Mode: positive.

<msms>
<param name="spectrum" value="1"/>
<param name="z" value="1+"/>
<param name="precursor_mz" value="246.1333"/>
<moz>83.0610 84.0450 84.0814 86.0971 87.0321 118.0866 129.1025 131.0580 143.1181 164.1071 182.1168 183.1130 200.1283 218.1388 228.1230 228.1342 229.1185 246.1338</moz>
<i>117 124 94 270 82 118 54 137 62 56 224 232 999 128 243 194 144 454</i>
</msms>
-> Composition C11H20NO5+; not identified further. Likely class: Carboxylic acids and derivatives. Eluted at 0.4 min.
Peak formulas, by exact mass: 246.1338 C11H20NO5+ (precursor) | 228.1230 C11H18NO4+ loss of H2O | 218.1388 C10H20NO4+ loss of CO | 200.1283 C10H18NO3+ loss of CH2O2 | 164.1071 C10H14NO+ loss of CH6O4 | 118.0866 C5H12NO2+ | 86.0971 C5H12N+ | 84.0814 C5H10N+ | 84.0450 C4H6NO+

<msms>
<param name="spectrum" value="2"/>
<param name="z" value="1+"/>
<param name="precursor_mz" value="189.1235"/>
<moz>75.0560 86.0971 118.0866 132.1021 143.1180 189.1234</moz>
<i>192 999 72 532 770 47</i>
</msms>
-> Composition C8H17N2O3+; not identified further. Eluted at 0.8 min.
Peak formulas, by exact mass: 189.1234 C8H17N2O3+ (precursor) | 143.1180 C7H15N2O+ loss of CH2O2 | 132.1021 C6H14NO2+ loss of C2H3NO | 118.0866 C5H12NO2+ loss of C3H5NO | 86.0971 C5H12N+ | 75.0560 C2H7N2O+

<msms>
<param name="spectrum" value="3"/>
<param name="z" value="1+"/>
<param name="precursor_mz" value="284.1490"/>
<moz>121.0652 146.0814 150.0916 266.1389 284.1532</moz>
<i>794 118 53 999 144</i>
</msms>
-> Ion C14H22NO5+, likely [M+H]+ of C14H21NO5; structure open. Eluted at 0.8 min.
Peak formulas, by exact mass: 284.1532 C14H22NO5+ (precursor) | 266.1389 C14H20NO4+ loss of H2O | 150.0916 C9H12NO+ | 146.0814 C6H12NO3+ | 121.0652 C8H9O+

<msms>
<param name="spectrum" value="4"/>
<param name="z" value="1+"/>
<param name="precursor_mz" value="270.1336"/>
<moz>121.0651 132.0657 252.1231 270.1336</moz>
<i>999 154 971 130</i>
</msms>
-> Ion C13H20NO5+, likely [M+H]+ of C13H19NO5; structure open. Eluted at 0.6 min.
Peak formulas, by exact mass: 270.1336 C13H20NO5+ (precursor) | 252.1231 C13H18NO4+ loss of H2O | 132.0657 C5H10NO3+ | 121.0651 C8H9O+

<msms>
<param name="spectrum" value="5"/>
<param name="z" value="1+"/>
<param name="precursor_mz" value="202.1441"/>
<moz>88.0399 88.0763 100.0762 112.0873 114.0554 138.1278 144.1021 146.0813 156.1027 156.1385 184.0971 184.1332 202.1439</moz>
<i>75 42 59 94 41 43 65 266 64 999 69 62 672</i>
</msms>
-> Composition C10H20NO3+; not identified further. Likely class: Carboxylic acids and derivatives. Eluted at 0.7 min.
Peak formulas, by exact mass: 202.1439 C10H20NO3+ (precursor) | 184.1332 C10H18NO2+ loss of H2O | 156.1385 C9H18NO+ loss of CH2O2 | 156.1027 C8H14NO2+ loss of C2H6O | 146.0813 C6H12NO3+ loss of C4H8 | 144.1021 C7H14NO2+ loss of C3H6O | 138.1278 C9H16N+ loss of CH2O2 + H2O | 114.0554 C5H8NO2+ loss of C5H12O | 100.0762 C5H10NO+ | 88.0763 C4H10NO+ | 88.0399 C3H6NO2+

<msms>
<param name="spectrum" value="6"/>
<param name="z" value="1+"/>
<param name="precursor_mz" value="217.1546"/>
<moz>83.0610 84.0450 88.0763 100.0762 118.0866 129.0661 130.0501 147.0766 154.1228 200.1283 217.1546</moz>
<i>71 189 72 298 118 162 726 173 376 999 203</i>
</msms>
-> Ion C10H21N2O3+, likely [M+H]+ of C10H20N2O3; structure open. Eluted at 0.8 min.
Peak formulas, by exact mass: 217.1546 C10H21N2O3+ (precursor) | 200.1283 C10H18NO3+ loss of NH3 | 154.1228 C9H16NO+ loss of CH5NO2 | 147.0766 C5H11N2O3+ loss of C5H10 | 130.0501 C5H8NO3+ loss of C5H13N | 129.0661 C5H9N2O2+ loss of C5H12O | 118.0866 C5H12NO2+ loss of C5H9NO | 100.0762 C5H10NO+ | 88.0763 C4H10NO+ | 84.0450 C4H6NO+ | 83.0610 C4H7N2+

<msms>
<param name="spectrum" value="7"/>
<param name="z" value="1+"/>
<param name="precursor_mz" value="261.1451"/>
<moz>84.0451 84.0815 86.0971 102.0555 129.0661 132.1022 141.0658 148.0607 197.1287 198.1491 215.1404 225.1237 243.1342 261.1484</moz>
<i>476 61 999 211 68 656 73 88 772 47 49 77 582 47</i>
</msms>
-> Ion C11H21N2O5+, likely [M+H]+ of C11H20N2O5; structure open. Eluted at 1.2 min.
Structure candidates for C11H20N2O5 [M+H]+, most likely first: Glu-Leu, CC(C)CC(NC(=O)C(N)CCC(=O)O)C(=O)O 0.50 | glutamylisoleucine, CCC(C)C(NC(=O)C(N)CCC(=O)O)C(=O)O 0.04 | none of these 0.46
Peak formulas, by exact mass: 243.1342 C11H19N2O4+ loss of H2O | 225.1237 C11H17N2O3+ loss of 2 H2O | 215.1404 C10H19N2O3+ loss of CH2O2 | 197.1287 C10H17N2O2+ loss of CH2O2 + H2O | 148.0607 C5H10NO4+ | 141.0658 C6H9N2O2+ | 132.1022 C6H14NO2+ | 129.0661 C5H9N2O2+ | 102.0555 C4H8NO2+ | 86.0971 C5H12N+ | 84.0815 C5H10N+ | 84.0451 C4H6NO+

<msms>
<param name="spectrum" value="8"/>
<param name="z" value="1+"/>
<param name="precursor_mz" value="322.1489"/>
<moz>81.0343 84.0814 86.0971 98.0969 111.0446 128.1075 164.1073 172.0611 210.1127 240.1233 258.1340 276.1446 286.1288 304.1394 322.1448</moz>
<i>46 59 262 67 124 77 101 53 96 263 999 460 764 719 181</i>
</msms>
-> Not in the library, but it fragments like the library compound (CC(C)(C)C(N)C(=O)OCC(=O)C(O)C(O)C(O)CO) offset by +27.9949 = +CO. Ion C13H24NO8+, neutral C13H23NO8. The formula is firmer than the structure. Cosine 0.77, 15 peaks. Eluted at 1.0 min.
Peak formulas, by exact mass: 304.1394 C13H22NO7+ loss of H2O | 286.1288 C13H20NO6+ loss of 2 H2O | 276.1446 C12H22NO6+ loss of CH2O2 | 258.1340 C12H20NO5+ loss of CH2O2 + H2O | 240.1233 C12H18NO4+ loss of CH6O4 | 210.1127 C11H16NO3+ | 164.1073 C10H14NO+ | 128.1075 C7H14NO+ | 98.0969 C6H12N+ | 86.0971 C5H12N+ | 84.0814 C5H10N+

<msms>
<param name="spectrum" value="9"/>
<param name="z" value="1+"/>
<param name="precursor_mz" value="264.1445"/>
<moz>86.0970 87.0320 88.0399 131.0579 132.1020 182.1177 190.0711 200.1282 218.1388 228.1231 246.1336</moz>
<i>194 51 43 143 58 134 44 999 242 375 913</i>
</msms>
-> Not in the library, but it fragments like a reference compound (CC(C)CC(NC(C=O)C(O)C(O)C(O)CO)C(=O)O) offset by -30.0106 = -CH2O. So [M+H]+ of C11H21NO6. The formula is firmer than the structure. Eluted at 0.6 min.
Peak formulas, by exact mass: 246.1336 C11H20NO5+ loss of H2O | 228.1231 C11H18NO4+ loss of 2 H2O | 218.1388 C10H20NO4+ loss of CH2O2 | 200.1282 C10H18NO3+ loss of CH2O2 + H2O | 190.0711 C7H12NO5+ loss of C4H10O | 182.1177 C10H16NO2+ loss of CH6O4 | 132.1020 C6H14NO2+ | 88.0399 C3H6NO2+ | 86.0970 C5H12N+

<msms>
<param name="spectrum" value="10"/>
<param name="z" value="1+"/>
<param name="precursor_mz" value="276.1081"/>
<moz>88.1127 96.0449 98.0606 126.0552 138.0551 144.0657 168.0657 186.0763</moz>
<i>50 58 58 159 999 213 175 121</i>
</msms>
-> Composition C11H18NO7+; not identified further. Eluted at 0.6 min.
Peak formulas, by exact mass: 186.0763 C8H12NO4+ loss of C3H6O3 | 168.0657 C8H10NO3+ | 144.0657 C6H10NO3+ | 138.0551 C7H8NO2+ | 126.0552 C6H8NO2+ | 98.0606 C5H8NO+ | 96.0449 C5H6NO+ | 88.1127 C5H14N+

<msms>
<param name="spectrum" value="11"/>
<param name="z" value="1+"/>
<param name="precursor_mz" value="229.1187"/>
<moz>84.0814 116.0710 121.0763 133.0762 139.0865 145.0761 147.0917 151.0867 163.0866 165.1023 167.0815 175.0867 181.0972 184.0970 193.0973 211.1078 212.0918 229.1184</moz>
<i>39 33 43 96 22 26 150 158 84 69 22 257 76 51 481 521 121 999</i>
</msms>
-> Ion C10H17N2O4+, likely [M+H]+ of C10H16N2O4; structure open. Eluted at 0.6 min.
Peak formulas, by exact mass: 229.1184 C10H17N2O4+ (precursor) | 212.0918 C10H14NO4+ loss of NH3 | 211.1078 C10H15N2O3+ loss of H2O | 193.0973 C10H13N2O2+ loss of 2 H2O | 184.0970 C9H14NO3+ loss of CH3NO | 181.0972 C9H13N2O2+ loss of CH4O2 | 175.0867 C10H11N2O+ loss of 3 H2O | 167.0815 C8H11N2O2+ loss of C2H6O2 | 165.1023 C9H13N2O+ loss of CH2O2 + H2O | 163.0866 C9H11N2O+ loss of CH6O3 | 151.0867 C8H11N2O+ loss of C2H6O3 | 147.0917 C9H11N2+ loss of CH6O4 | 145.0761 C9H9N2+ loss of CH8O4 | 139.0865 C7H11N2O+ loss of C3H6O3 | 133.0762 C8H9N2+ loss of C2H8O4 | 121.0763 C7H9N2+ | 116.0710 C5H10NO2+ | 84.0814 C5H10N+

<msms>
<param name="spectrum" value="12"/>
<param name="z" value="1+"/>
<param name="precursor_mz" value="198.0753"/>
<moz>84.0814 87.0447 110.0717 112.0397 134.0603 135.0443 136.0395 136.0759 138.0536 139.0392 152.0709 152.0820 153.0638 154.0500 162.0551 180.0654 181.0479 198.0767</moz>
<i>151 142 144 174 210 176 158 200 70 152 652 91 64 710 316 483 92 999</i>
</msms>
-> Composition C9H12NO4+; not identified further. Eluted at 0.4 min.
Structure candidates for C9H11NO4 [M+H]+, most likely first: CC(O)C1C(=O)N2C(C(=O)O)=CCC12 0.37 | none of these 0.63
Peak formulas, by exact mass: 198.0767 C9H12NO4+ (precursor) | 180.0654 C9H10NO3+ loss of H2O | 162.0551 C9H8NO2+ loss of 2 H2O | 154.0500 C7H8NO3+ loss of C2H4O | 152.0709 C8H10NO2+ loss of CH2O2 | 139.0392 C7H7O3+ loss of C2H5NO | 136.0759 C8H10NO+ loss of CH2O3 | 136.0395 C7H6NO2+ loss of C2H6O2 | 135.0443 C8H7O2+ loss of CH5NO2 | 134.0603 C8H8NO+ loss of CH2O2 + H2O | 112.0397 C5H6NO2+ loss of C4H6O2 | 87.0447 C4H7O2+ | 84.0814 C5H10N+

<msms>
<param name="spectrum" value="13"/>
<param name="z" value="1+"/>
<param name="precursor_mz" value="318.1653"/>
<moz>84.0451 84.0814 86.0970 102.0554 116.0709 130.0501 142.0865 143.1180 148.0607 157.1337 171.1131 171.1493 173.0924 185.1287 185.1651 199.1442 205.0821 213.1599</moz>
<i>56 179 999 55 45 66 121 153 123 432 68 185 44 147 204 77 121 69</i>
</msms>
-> Ion C13H24N3O6+, likely [M+H]+ of C13H23N3O6; structure open. Eluted at 0.7 min.
Peak formulas, by exact mass: 213.1599 C11H21N2O2+ | 205.0821 C7H13N2O5+ | 199.1442 C10H19N2O2+ | 185.1651 C10H21N2O+ | 185.1287 C9H17N2O2+ | 173.0924 C7H13N2O3+ | 171.1493 C9H19N2O+ | 171.1131 C8H15N2O2+ | 157.1337 C8H17N2O+ | 148.0607 C5H10NO4+ | 143.1180 C7H15N2O+ | 142.0865 C7H12NO2+ | 130.0501 C5H8NO3+ | 116.0709 C5H10NO2+ | 102.0554 C4H8NO2+ | 86.0970 C5H12N+ | 84.0814 C5H10N+ | 84.0451 C4H6NO+

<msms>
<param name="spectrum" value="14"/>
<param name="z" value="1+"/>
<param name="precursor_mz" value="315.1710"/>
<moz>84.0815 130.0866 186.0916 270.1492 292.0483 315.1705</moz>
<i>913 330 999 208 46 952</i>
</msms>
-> Composition C18H23N2O3+; not identified further. Eluted at 1.0 min.
Peak formulas, by exact mass: 315.1705 C18H23N2O3+ (precursor) | 270.1492 C17H20NO2+ loss of CH3NO | 186.0916 C12H12NO+ | 130.0866 C6H12NO2+ | 84.0815 C5H10N+

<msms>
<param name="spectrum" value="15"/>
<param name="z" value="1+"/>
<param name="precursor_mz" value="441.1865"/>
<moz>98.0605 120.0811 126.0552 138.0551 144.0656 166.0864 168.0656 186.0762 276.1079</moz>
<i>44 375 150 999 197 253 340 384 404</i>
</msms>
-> Ion C20H29N2O9+, likely [M+H]+ of C20H28N2O9; structure open. Eluted at 0.7 min.
Peak formulas, by exact mass: 276.1079 C11H18NO7+ | 186.0762 C8H12NO4+ | 168.0656 C8H10NO3+ | 166.0864 C9H12NO2+ | 144.0656 C6H10NO3+ | 138.0551 C7H8NO2+ | 126.0552 C6H8NO2+ | 120.0811 C8H10N+ | 98.0605 C5H8NO+

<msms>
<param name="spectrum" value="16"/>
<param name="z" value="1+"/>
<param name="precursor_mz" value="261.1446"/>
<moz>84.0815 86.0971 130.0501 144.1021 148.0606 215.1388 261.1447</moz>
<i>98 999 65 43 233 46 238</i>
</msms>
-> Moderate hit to Leu-Glu, CC(C)CC(N)C(=O)NC(CCC(=O)O)C(=O)O; C11H20N2O5 as [M+H]+. The formula is firmer than the structure. Alternative with the same formula: Isoleucylglutamate (CCC(C)C(N)C(=O)NC(CCC(=O)O)C(=O)O). Eluted at 0.5 min.
Peak formulas, by exact mass: 261.1447 C11H21N2O5+ (precursor) | 215.1388 C10H19N2O3+ loss of CH2O2 | 148.0606 C5H10NO4+ | 130.0501 C5H8NO3+ | 86.0971 C5H12N+ | 84.0815 C5H10N+

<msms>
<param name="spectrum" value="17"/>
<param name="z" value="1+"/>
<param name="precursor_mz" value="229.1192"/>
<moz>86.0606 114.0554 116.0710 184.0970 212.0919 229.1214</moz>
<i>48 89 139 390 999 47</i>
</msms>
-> Composition C10H17N2O4+; not identified further. Eluted at 1.1 min.
Peak formulas, by exact mass: 229.1214 C10H17N2O4+ (precursor) | 212.0919 C10H14NO4+ loss of NH3 | 184.0970 C9H14NO3+ loss of CH3NO | 116.0710 C5H10NO2+ | 114.0554 C5H8NO2+ | 86.0606 C4H8NO+

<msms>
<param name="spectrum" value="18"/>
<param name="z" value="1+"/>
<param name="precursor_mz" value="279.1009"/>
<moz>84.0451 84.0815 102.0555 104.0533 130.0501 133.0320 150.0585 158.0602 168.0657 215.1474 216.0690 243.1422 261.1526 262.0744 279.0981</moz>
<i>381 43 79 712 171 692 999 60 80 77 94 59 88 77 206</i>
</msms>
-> Level 2: gamma-Glutamylmethionine | C10H18N2O5S | [M+H]+ | CSCCC(NC(=O)CCC(N)C(=O)O)C(=O)O Isomers are not excluded. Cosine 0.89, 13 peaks. Eluted at 0.6 min.
Peak formulas, by exact mass: 262.0744 C10H16NO5S+ loss of NH3 | 216.0690 C9H14NO3S+ loss of CH5NO2 | 168.0657 C8H10NO3+ | 150.0585 C5H12NO2S+ | 133.0320 C5H9O2S+ | 130.0501 C5H8NO3+ | 104.0533 C4H10NS+ | 102.0555 C4H8NO2+ | 84.0451 C4H6NO+

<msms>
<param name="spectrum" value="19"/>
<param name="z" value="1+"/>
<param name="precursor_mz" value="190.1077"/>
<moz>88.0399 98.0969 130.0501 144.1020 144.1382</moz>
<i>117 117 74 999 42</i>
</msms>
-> Composition C8H16NO4+; not identified further. Eluted at 0.5 min.
Peak formulas, by exact mass: 144.1020 C7H14NO2+ loss of CH2O2 | 130.0501 C5H8NO3+ loss of C3H8O | 98.0969 C6H12N+ loss of C2H4O4 | 88.0399 C3H6NO2+

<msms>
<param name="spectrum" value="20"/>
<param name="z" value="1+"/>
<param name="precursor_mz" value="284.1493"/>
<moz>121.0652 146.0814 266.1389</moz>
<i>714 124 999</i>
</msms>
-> Ion C14H22NO5+, likely [M+H]+ of C14H21NO5; structure open. Eluted at 1.1 min.
Peak formulas, by exact mass: 266.1389 C14H20NO4+ loss of H2O | 146.0814 C6H12NO3+ | 121.0652 C8H9O+

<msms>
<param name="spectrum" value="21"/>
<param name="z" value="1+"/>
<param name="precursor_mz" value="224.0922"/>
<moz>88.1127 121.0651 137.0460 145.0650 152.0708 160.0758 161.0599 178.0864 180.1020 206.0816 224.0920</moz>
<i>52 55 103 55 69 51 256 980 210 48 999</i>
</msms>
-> Composition C11H14NO4+; not identified further. Eluted at 0.4 min.
Peak formulas, by exact mass: 224.0920 C11H14NO4+ (precursor) | 206.0816 C11H12NO3+ loss of H2O | 180.1020 C10H14NO2+ loss of CO2 | 178.0864 C10H12NO2+ loss of CH2O2 | 161.0599 C10H9O2+ loss of CH5NO2 | 160.0758 C10H10NO+ loss of CH2O2 + H2O | 152.0708 C8H10NO2+ loss of C3H4O2 | 145.0650 C10H9O+ loss of CH5NO3 | 121.0651 C8H9O+

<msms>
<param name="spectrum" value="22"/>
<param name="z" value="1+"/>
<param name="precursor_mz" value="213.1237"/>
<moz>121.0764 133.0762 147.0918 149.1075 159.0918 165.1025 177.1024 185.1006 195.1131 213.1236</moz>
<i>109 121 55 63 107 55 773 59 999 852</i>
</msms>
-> Composition C10H17N2O3+; not identified further. Likely class: Diazines. Eluted at 1.3 min.
Peak formulas, by exact mass: 213.1236 C10H17N2O3+ (precursor) | 195.1131 C10H15N2O2+ loss of H2O | 177.1024 C10H13N2O+ loss of 2 H2O | 165.1025 C9H13N2O+ loss of CH4O2 | 159.0918 C10H11N2+ loss of 3 H2O | 149.1075 C9H13N2+ loss of CH2O2 + H2O | 147.0918 C9H11N2+ loss of CH6O3 | 133.0762 C8H9N2+ loss of C2H8O3 | 121.0764 C7H9N2+ loss of C3H8O3

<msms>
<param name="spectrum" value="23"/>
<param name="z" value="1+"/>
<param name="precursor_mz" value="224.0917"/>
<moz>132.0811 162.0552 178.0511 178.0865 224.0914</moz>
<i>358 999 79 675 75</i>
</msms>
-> Composition C11H14NO4+; not identified further. Likely class: Carboxylic acids and derivatives. Eluted at 0.9 min.
Peak formulas, by exact mass: 224.0914 C11H14NO4+ (precursor) | 178.0865 C10H12NO2+ loss of CH2O2 | 178.0511 C9H8NO3+ loss of C2H6O | 162.0552 C9H8NO2+ loss of C2H6O2 | 132.0811 C9H10N+ loss of C2H4O4

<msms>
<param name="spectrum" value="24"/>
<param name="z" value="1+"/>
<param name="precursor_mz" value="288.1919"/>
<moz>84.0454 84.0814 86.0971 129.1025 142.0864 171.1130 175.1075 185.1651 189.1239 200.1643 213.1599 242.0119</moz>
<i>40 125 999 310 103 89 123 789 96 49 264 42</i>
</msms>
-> Ion C13H26N3O4+, likely [M+H]+ of C13H25N3O4; structure open. Eluted at 1.1 min.
Peak formulas, by exact mass: 213.1599 C11H21N2O2+ loss of C2H5NO2 | 200.1643 C11H22NO2+ loss of C2H4N2O2 | 189.1239 C8H17N2O3+ loss of C5H9NO | 185.1651 C10H21N2O+ | 175.1075 C7H15N2O3+ | 171.1130 C8H15N2O2+ | 142.0864 C7H12NO2+ | 129.1025 C6H13N2O+ | 86.0971 C5H12N+ | 84.0814 C5H10N+ | 84.0454 C4H6NO+

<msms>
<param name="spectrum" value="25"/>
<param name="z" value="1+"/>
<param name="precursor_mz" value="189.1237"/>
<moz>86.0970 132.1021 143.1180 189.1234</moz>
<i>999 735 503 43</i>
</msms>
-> Ion C8H17N2O3+, likely [M+H]+ of C8H16N2O3; structure open. Eluted at 1.1 min.
Structure candidates for C8H16N2O3 [M+H]+, most likely first: Gly-Ile, CCC(C)C(NC(=O)CN)C(=O)O 0.16 | Gly-Leu, CC(C)CC(NC(=O)CN)C(=O)O 0.12 | none of these 0.72
Peak formulas, by exact mass: 189.1234 C8H17N2O3+ (precursor) | 143.1180 C7H15N2O+ loss of CH2O2 | 132.1021 C6H14NO2+ loss of C2H3NO | 86.0970 C5H12N+

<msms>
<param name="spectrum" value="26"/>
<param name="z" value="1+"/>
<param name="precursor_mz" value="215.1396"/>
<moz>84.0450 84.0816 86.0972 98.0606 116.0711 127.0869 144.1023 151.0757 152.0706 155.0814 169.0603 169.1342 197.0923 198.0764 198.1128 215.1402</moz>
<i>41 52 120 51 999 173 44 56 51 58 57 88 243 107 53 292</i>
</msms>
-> Composition C10H19N2O3+; not identified further. Eluted at 1.2 min.
Peak formulas, by exact mass: 215.1402 C10H19N2O3+ (precursor) | 198.1128 C10H16NO3+ loss of NH3 | 169.1342 C9H17N2O+ loss of CH2O2 | 155.0814 C7H11N2O2+ loss of C3H8O | 152.0706 C8H10NO2+ loss of C2H9NO | 151.0757 C9H11O2+ loss of CH8N2O | 144.1023 C7H14NO2+ loss of C3H5NO | 127.0869 C6H11N2O+ loss of C4H8O2 | 116.0711 C5H10NO2+ loss of C5H9NO | 98.0606 C5H8NO+ | 86.0972 C5H12N+ | 84.0816 C5H10N+ | 84.0450 C4H6NO+

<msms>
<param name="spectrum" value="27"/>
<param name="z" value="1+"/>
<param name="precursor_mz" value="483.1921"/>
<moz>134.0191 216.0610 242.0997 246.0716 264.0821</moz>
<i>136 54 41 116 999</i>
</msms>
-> Not annotated. Eluted at 1.3 min.

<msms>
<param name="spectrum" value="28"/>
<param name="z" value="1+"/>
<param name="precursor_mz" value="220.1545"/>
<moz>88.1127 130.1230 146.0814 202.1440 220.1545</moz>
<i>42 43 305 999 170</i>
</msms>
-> Ion C10H22NO4+, likely [M+H]+ of C10H21NO4; structure open. Eluted at 0.6 min.
Peak formulas, by exact mass: 220.1545 C10H22NO4+ (precursor) | 202.1440 C10H20NO3+ loss of H2O | 146.0814 C6H12NO3+ loss of C4H10O | 130.1230 C7H16NO+ loss of C3H6O3 | 88.1127 C5H14N+

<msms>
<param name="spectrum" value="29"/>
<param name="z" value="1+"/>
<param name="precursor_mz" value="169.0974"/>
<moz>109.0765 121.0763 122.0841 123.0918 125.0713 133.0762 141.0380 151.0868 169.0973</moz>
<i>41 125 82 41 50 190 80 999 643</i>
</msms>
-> Ion C8H13N2O2+, likely [M+H]+ of C8H12N2O2; structure open. Likely class: Diazines. Eluted at 0.9 min.
Structure candidates for C8H12N2O2 [M+H]+, most likely first: 2-[5-(2-hydroxyethyl)pyrazin-2-yl]ethanol, OCCc1cnc(CCO)cn1 0.24 | 2-[6-(2-hydroxyethyl)pyrazin-2-yl]ethanol, OCCc1cncc(CCO)n1 0.15 | 2-[3-(2-hydroxyethyl)pyrazin-2-yl]ethanol, OCCc1nccnc1CCO 0.04 | none of these 0.57
Peak formulas, by exact mass: 169.0973 C8H13N2O2+ (precursor) | 151.0868 C8H11N2O+ loss of H2O | 133.0762 C8H9N2+ loss of 2 H2O | 125.0713 C6H9N2O+ loss of C2H4O | 123.0918 C7H11N2+ loss of CH2O2 | 121.0763 C7H9N2+ loss of CH4O2 | 109.0765 C6H9N2+ loss of C2H4O2

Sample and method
Organism or sample type: Mus musculus
Instrument: Q Exactive
Preparation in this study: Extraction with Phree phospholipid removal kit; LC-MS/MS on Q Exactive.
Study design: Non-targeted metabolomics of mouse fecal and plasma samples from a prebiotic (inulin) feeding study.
Sample: extract: Phree phospholipid removal kit; treatment: inulin prebiotic; material: feces
Title: Plasma and Fecal Samples
Accession: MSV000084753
